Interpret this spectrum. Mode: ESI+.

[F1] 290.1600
m/z 183.0655[6],174.0842[2],173.0811[26] [C8H13O4+],155.0704[8] [C8H11O3+],143.0706[5],102.0637[6],101.0605[100] [C5H9O2+],101.0242[3],73.0658[22] [C4H9O+],55.0554[3].
Assignment: Composition C13H24NO6+; not identified further. (p = 0.96). tR 520 s.

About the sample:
Sample origin: Fusarium fujikuroi
Mass spectrometer: Q Exactive
Treatment: conditioned medium of R. solanacearum ΔrmyA mutant (no ralsolamycin)
Material: culture extract
Medium: high-nitrogen ICI medium (60 mM NH4NO3)
Project: Fusarium
MassIVE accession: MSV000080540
